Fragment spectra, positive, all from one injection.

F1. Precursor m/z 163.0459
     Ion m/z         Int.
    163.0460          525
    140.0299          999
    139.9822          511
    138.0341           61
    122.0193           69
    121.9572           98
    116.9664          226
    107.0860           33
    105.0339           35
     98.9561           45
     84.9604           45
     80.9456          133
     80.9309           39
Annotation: Unknown. Retention time: 5.7 min.

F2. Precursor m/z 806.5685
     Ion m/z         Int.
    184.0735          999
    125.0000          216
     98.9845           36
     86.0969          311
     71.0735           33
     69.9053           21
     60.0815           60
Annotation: phosphatidylcholine; PC 38:6; C46H80NO8P; [M+H]+. Sum composition; the individual chains are not resolved. Retention time: 5.9 min.
Annotated peaks: m/z 184.0735 C5H15NO4P+; m/z 125.0000 C2H6O4P+; m/z 86.0969 C5H12N+; m/z 60.0815 C3H10N+

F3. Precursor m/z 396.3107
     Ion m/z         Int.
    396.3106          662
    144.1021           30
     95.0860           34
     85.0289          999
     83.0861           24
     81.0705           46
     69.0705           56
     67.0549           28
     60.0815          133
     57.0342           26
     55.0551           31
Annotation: Ion formula C23H42NO4+; adduct and structure open. Class: Fatty Acyls. Retention time: 6.0 min.
Annotated peaks: m/z 396.3106 C23H42NO4+ precursor; m/z 85.0289 C4H5O2+; m/z 81.0705 C6H9+; m/z 69.0705 C5H9+; m/z 60.0815 C3H10N+

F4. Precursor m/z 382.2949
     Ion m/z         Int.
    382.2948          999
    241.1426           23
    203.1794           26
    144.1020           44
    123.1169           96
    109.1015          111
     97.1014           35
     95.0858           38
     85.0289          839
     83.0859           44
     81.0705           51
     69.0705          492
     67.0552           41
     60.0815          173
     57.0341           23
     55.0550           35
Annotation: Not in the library, but it fragments like CAR 18:2 offset by -42.0470 = -C3H6. That gives C22H39NO4 ([M+H]+). Reads as C3H6 fewer (shorter chain). The scaffold is a hypothesis. Retention time: 5.6 min.
Annotated peaks: m/z 382.2948 C22H40NO4+ precursor; m/z 203.1794 C15H23+; m/z 144.1020 C7H14NO2+; m/z 123.1169 C9H15+; m/z 109.1015 C8H13+; m/z 97.1014 C7H13+; m/z 95.0858 C7H11+; m/z 85.0289 C4H5O2+; m/z 83.0859 C6H11+; m/z 81.0705 C6H9+; m/z 69.0705 C5H9+; m/z 67.0552 C5H7+; m/z 60.0815 C3H10N+; m/z 57.0341 C3H5O+; m/z 55.0550 C4H7+

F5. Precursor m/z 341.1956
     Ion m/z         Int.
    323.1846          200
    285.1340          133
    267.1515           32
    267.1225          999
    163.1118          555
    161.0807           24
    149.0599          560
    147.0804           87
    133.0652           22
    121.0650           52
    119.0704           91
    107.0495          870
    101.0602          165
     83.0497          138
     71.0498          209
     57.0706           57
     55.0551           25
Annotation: Ion formula C18H29O6+; adduct and structure open. Class: Benzene and substituted derivatives. Retention time: 5.8 min.
Annotated peaks: m/z 285.1340 C14H21O6+ (C4H8 lost); m/z 267.1225 C14H19O5+ (C4H10O lost); m/z 163.1118 C11H15O+; m/z 149.0599 C9H9O2+; m/z 147.0804 C10H11O+; m/z 121.0650 C8H9O+; m/z 119.0704 C5H11O3+; m/z 107.0495 C7H7O+; m/z 101.0602 C5H9O2+; m/z 83.0497 C5H7O+; m/z 71.0498 C4H7O+; m/z 57.0706 C4H9+

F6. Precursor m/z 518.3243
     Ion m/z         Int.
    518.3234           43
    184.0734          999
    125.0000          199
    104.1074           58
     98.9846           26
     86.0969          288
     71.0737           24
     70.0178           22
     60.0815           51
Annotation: lysophosphatidylcholine; LPC 18:3; C26H48NO7P; [M+H]+. Double-bond position and branching are not determined. Retention time: 6.0 min.
Annotated peaks: m/z 518.3234 C26H49NO7P+ precursor; m/z 184.0734 C5H15NO4P+; m/z 125.0000 C2H6O4P+; m/z 104.1074 C5H14NO+; m/z 86.0969 C5H12N+; m/z 60.0815 C3H10N+

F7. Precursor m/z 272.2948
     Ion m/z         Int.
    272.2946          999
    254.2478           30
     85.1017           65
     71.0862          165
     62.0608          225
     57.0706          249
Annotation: Likely formula C17H37NO ([M+H]+, ion C17H38NO+). Retention time: 5.9 min.
Chance of each structure for C17H37NO [M+H]+: CCCCCCCCCCCCCC(C)NCCO (in silico) (0.12); 2-pentadecoxyethanamine, CCCCCCCCCCCCCCCOCCN (0.10); other (0.78)
Annotated peaks: m/z 272.2946 C17H38NO+ precursor; m/z 85.1017 C6H13+; m/z 71.0862 C5H11+; m/z 62.0608 C2H8NO+; m/z 57.0706 C4H9+

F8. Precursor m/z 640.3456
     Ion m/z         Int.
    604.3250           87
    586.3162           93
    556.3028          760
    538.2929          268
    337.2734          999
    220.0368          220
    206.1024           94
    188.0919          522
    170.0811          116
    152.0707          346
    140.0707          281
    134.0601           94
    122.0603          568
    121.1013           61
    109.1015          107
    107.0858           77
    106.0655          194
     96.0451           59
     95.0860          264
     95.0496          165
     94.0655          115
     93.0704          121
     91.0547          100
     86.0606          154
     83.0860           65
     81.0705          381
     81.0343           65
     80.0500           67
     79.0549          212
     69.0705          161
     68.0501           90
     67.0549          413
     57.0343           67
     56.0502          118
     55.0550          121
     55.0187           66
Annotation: Likely formula C29H54NO12P ([M+H]+, ion C29H55NO12P+). Retention time: 6.2 min.
Chance of each structure for C29H54NO12P [M+H]+: CCCCCC=CCC=CCCCCCCCC(=O)OCC(O)COP(=O)(O)OCCNCC1(O)OCC(O)C(O)C1O (0.39); CCCCCC=CCC=CCCCCCCCC(=O)OC(CO)COP(=O)(O)OCCNCC1(O)OCC(O)C(O)C1O (0.27); Hexosyl LPE 18:2, CCCCCC=CCC=CCCCCCCCC(=O)OC(CO)COP(=O)(O)OCCNC1OC(CO)C(O)C(O)C1O (0.06); other (0.28)
Annotated peaks: m/z 604.3250 C29H51NO10P+ (2 H2O lost); m/z 586.3162 C29H49NO9P+ (3 H2O lost); m/z 538.2929 C28H45NO7P+; m/z 337.2734 C21H37O3+; m/z 220.0368 C7H11NO5P+; m/z 206.1024 C8H16NO5+; m/z 188.0919 C8H14NO4+; m/z 170.0811 C8H12NO3+; m/z 152.0707 C8H10NO2+; m/z 140.0707 C7H10NO2+; m/z 134.0601 C8H8NO+; m/z 122.0603 C7H8NO+; m/z 121.1013 C9H13+; m/z 109.1015 C8H13+; m/z 107.0858 C8H11+; m/z 106.0655 C7H8N+; m/z 96.0451 C5H6NO+; m/z 95.0860 C7H11+; m/z 95.0496 C6H7O+; m/z 94.0655 C6H8N+; m/z 93.0704 C7H9+; m/z 91.0547 C7H7+; m/z 86.0606 C4H8NO+; m/z 83.0860 C6H11+; m/z 81.0705 C6H9+; m/z 81.0343 C5H5O+; m/z 80.0500 C5H6N+; m/z 79.0549 C6H7+; m/z 69.0705 C5H9+; m/z 68.0501 C4H6N+; m/z 67.0549 C5H7+; m/z 57.0343 C3H5O+; m/z 56.0502 C3H6N+; m/z 55.0550 C4H7+; m/z 55.0187 C3H3O+

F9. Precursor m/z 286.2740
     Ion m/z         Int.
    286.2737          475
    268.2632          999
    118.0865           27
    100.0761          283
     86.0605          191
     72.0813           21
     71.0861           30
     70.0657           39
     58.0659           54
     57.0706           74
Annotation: Likely formula C17H35NO2 ([M+H]+, ion C17H36NO2+). Retention time: 5.6 min.
Annotated peaks: m/z 286.2737 C17H36NO2+ precursor; m/z 268.2632 C17H34NO+ (H2O lost); m/z 100.0761 C5H10NO+; m/z 86.0605 C4H8NO+; m/z 58.0659 C3H8N+; m/z 57.0706 C4H9+

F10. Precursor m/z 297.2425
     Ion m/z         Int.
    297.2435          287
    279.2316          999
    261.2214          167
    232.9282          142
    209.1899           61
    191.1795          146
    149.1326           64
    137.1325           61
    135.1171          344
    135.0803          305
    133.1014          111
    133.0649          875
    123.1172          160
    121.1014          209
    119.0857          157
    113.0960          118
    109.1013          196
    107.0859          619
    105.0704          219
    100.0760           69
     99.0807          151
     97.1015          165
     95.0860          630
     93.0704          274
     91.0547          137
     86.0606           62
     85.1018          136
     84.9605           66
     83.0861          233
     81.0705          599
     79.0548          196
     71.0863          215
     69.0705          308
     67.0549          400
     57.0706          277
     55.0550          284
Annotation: Ion formula C18H33O3+; adduct and structure open. Retention time: 6.1 min.
Annotated peaks: m/z 297.2435 C18H33O3+ precursor; m/z 279.2316 C18H31O2+ (H2O lost); m/z 261.2214 C18H29O+ (2 H2O lost); m/z 209.1899 C14H25O+ (C4H8O2 lost); m/z 191.1795 C14H23+; m/z 149.1326 C11H17+; m/z 137.1325 C10H17+; m/z 135.1171 C10H15+; m/z 135.0803 C9H11O+; m/z 133.1014 C10H13+; m/z 133.0649 C9H9O+; m/z 123.1172 C9H15+; m/z 121.1014 C9H13+; m/z 119.0857 C9H11+; m/z 113.0960 C7H13O+; m/z 109.1013 C8H13+; m/z 107.0859 C8H11+; m/z 105.0704 C8H9+; m/z 99.0807 C6H11O+; m/z 97.1015 C7H13+; m/z 95.0860 C7H11+; m/z 93.0704 C7H9+; m/z 91.0547 C7H7+; m/z 85.1018 C6H13+; m/z 83.0861 C6H11+; m/z 81.0705 C6H9+; m/z 79.0548 C6H7+; m/z 71.0863 C5H11+; m/z 69.0705 C5H9+; m/z 67.0549 C5H7+; m/z 57.0706 C4H9+; m/z 55.0550 C4H7+

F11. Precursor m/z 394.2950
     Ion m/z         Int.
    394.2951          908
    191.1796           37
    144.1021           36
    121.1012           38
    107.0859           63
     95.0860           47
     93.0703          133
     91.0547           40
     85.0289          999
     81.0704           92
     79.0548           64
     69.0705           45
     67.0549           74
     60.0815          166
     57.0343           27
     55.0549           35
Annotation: Ion formula C23H40NO4+; adduct and structure open. Class: Fatty Acyls. Retention time: 5.8 min.
Annotated peaks: m/z 394.2951 C23H40NO4+ precursor; m/z 107.0859 C8H11+; m/z 95.0860 C7H11+; m/z 93.0703 C7H9+; m/z 91.0547 C7H7+; m/z 85.0289 C4H5O2+; m/z 81.0704 C6H9+; m/z 79.0548 C6H7+; m/z 69.0705 C5H9+; m/z 67.0549 C5H7+; m/z 60.0815 C3H10N+

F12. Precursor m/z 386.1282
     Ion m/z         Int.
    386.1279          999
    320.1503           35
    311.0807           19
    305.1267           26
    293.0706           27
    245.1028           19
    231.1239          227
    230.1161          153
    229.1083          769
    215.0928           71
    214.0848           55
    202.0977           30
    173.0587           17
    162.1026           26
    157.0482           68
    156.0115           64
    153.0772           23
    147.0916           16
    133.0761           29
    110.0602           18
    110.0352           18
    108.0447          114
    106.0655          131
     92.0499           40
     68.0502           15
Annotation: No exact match. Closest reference: Sulfapyrazole, Cc1cc(NS(=O)(=O)c2ccc(N)cc2)n(-c2ccccc2)n1 ([M+H]+ 329.1067), shifted by +57.0215 (+C2H3NO). Formula C18H19N5O3S, [M+H]+. The link is tentative. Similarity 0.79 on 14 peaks. Retention time: 5.7 min.
Annotated peaks: m/z 386.1279 C18H20N5O3S+ precursor; m/z 293.0706 C12H13N4O3S+ (C6H7N lost); m/z 231.1239 C12H15N4O+; m/z 230.1161 C12H14N4O+•; m/z 229.1083 C12H13N4O+; m/z 215.0928 C11H11N4O+; m/z 202.0977 C11H12N3O+; m/z 156.0115 C6H6NO2S+; m/z 133.0761 C8H9N2+; m/z 110.0602 C6H8NO+; m/z 108.0447 C6H6NO+; m/z 106.0655 C7H8N+; m/z 92.0499 C6H6N+; m/z 68.0502 C4H6N+

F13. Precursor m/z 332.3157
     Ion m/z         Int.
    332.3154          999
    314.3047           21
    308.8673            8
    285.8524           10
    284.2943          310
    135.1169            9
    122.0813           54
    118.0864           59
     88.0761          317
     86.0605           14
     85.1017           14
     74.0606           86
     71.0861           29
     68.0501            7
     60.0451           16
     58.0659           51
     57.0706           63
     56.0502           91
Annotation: Ion formula C19H42NO3+; adduct and structure open. Class: Organonitrogen compounds. Retention time: 6.1 min.
Chance of each structure for C19H42NO3 [M]+: CCCCCCCCCCCCCCC[N+](O)(CCO)CCO (in silico) (0.14); other (0.86)
Annotated peaks: m/z 332.3154 C19H42NO3+ precursor; m/z 122.0813 C4H12NO3+; m/z 118.0864 C5H12NO2+; m/z 88.0761 C4H10NO+; m/z 86.0605 C4H8NO+; m/z 85.1017 C6H13+; m/z 74.0606 C3H8NO+; m/z 71.0861 C5H11+; m/z 60.0451 C2H6NO+; m/z 58.0659 C3H8N+; m/z 57.0706 C4H9+; m/z 56.0502 C3H6N+

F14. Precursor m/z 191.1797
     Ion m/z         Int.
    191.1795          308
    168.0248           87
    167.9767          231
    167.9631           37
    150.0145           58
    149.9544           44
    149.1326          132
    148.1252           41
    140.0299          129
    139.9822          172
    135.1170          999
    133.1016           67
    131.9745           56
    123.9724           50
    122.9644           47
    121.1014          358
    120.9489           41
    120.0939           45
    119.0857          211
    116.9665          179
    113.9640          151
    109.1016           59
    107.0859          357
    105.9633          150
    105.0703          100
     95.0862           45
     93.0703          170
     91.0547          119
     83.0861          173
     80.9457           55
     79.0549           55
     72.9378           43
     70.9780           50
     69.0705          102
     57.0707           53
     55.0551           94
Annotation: Ion formula C14H23+; adduct and structure open. May be an in-source fragment. Retention time: 6.1 min.
Annotated peaks: m/z 191.1795 C14H23+ precursor; m/z 149.1326 C11H17+ (C3H6 lost); m/z 135.1170 C10H15+ (C4H8 lost); m/z 133.1016 C10H13+ (C4H10 lost); m/z 121.1014 C9H13+ (C5H10 lost); m/z 119.0857 C9H11+ (C5H12 lost); m/z 109.1016 C8H13+ (C6H10 lost); m/z 107.0859 C8H11+ (C6H12 lost); m/z 105.0703 C8H9+ (C6H14 lost); m/z 95.0862 C7H11+ (C7H12 lost); m/z 93.0703 C7H9+ (C7H14 lost); m/z 91.0547 C7H7+; m/z 83.0861 C6H11+; m/z 79.0549 C6H7+; m/z 69.0705 C5H9+; m/z 57.0707 C4H9+; m/z 55.0551 C4H7+

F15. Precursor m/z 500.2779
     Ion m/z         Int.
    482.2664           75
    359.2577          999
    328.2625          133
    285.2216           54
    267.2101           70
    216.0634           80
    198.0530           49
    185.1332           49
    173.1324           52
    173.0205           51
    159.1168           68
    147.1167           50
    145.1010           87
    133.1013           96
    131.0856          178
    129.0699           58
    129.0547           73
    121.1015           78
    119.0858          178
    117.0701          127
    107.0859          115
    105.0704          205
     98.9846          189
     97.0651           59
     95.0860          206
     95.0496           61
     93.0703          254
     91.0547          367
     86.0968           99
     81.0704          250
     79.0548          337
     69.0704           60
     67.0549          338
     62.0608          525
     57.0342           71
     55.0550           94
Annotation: Fragments are those of a lysophosphatidylethanolamine. Mass fits LPE 20:5, C25H42NO7P, as [M+H]+. Retention time: 6.1 min.
Annotated peaks: m/z 482.2664 C25H41NO6P+ (H2O lost); m/z 359.2577 C23H35O3+; m/z 285.2216 C20H29O+; m/z 267.2101 C13H32O3P+; m/z 216.0634 C5H15NO6P+; m/z 198.0530 C5H13NO5P+; m/z 185.1332 C14H17+; m/z 173.1324 C13H17+; m/z 173.0205 C3H10O6P+; m/z 159.1168 C12H15+; m/z 147.1167 C11H15+; m/z 145.1010 C11H13+; m/z 133.1013 C10H13+; m/z 131.0856 C10H11+; m/z 129.0699 C10H9+; m/z 129.0547 C6H9O3+; m/z 121.1015 C9H13+; m/z 119.0858 C9H11+; m/z 117.0701 C9H9+; m/z 107.0859 C8H11+; m/z 105.0704 C8H9+; m/z 98.9846 H4O4P+; m/z 97.0651 C6H9O+; m/z 95.0860 C7H11+; m/z 95.0496 C6H7O+; m/z 93.0703 C7H9+; m/z 91.0547 C7H7+; m/z 81.0704 C6H9+; m/z 79.0548 C6H7+; m/z 69.0704 C5H9+; m/z 67.0549 C5H7+; m/z 62.0608 C2H8NO+; m/z 57.0342 C3H5O+; m/z 55.0550 C4H7+

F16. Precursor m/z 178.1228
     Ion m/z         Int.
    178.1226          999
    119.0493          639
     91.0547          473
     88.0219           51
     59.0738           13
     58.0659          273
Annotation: Ion formula C11H16NO+; adduct and structure open. Class: Benzene and substituted derivatives. Retention time: 6.1 min.
Chance of each structure for C11H16NO [M]+: (3-formylphenyl)methyl-trimethylazanium, C[N+](C)(C)Cc1cccc(C=O)c1 (0.34); (2-formylphenyl)methyl-trimethylazanium, C[N+](C)(C)Cc1ccccc1C=O (0.27); trimethyl(phenacyl)azanium, C[N+](C)(C)CC(=O)c1ccccc1 (0.16); (4-formylphenyl)methyl-trimethylazanium, C[N+](C)(C)Cc1ccc(C=O)cc1 (0.04); other (0.19)
Annotated peaks: m/z 178.1226 C11H16NO+ precursor; m/z 119.0493 C8H7O+ (C3H9N lost); m/z 91.0547 C7H7+ (C4H9NO lost); m/z 58.0659 C3H8N+

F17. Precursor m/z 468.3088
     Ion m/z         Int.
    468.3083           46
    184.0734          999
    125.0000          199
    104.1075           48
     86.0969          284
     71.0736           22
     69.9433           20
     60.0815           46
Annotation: Fragments are those of a lysophosphatidylcholine. Mass fits LPC 14:0, C22H46NO7P, as [M+H]+. The spectrum gives chain length, not branching or attachment site. Retention time: 5.9 min.
Annotated peaks: m/z 468.3083 C22H47NO7P+ precursor; m/z 184.0734 C5H15NO4P+; m/z 125.0000 C2H6O4P+; m/z 104.1075 C5H14NO+; m/z 86.0969 C5H12N+; m/z 60.0815 C3H10N+

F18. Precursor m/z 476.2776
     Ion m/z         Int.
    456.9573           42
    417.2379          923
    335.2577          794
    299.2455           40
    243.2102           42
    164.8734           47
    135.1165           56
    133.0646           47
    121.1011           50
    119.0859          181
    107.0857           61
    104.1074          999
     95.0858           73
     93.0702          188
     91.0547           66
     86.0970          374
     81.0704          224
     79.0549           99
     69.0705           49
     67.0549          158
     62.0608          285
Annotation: Lipid: LPE 18:3 (C23H42NO7P, [M+H]+). Retention time: 6.1 min.
Annotated peaks: m/z 335.2577 C21H35O3+; m/z 135.1165 C10H15+; m/z 133.0646 C9H9O+; m/z 121.1011 C9H13+; m/z 119.0859 C9H11+; m/z 107.0857 C8H11+; m/z 95.0858 C7H11+; m/z 93.0702 C7H9+; m/z 91.0547 C7H7+; m/z 81.0704 C6H9+; m/z 79.0549 C6H7+; m/z 69.0705 C5H9+; m/z 67.0549 C5H7+; m/z 62.0608 C2H8NO+

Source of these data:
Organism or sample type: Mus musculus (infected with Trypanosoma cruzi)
Instrument: Q Exactive
Preparation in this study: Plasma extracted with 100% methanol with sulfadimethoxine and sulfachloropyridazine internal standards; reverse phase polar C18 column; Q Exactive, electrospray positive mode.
Sample metadata: material: blood plasma; latitude and longitude as deposited: 35.19 N, 97.44 W; treatment: carnitine; extract: methanol (100%); method: polar C18, positive mode, Q Exactive; health: acute Chagas disease
Data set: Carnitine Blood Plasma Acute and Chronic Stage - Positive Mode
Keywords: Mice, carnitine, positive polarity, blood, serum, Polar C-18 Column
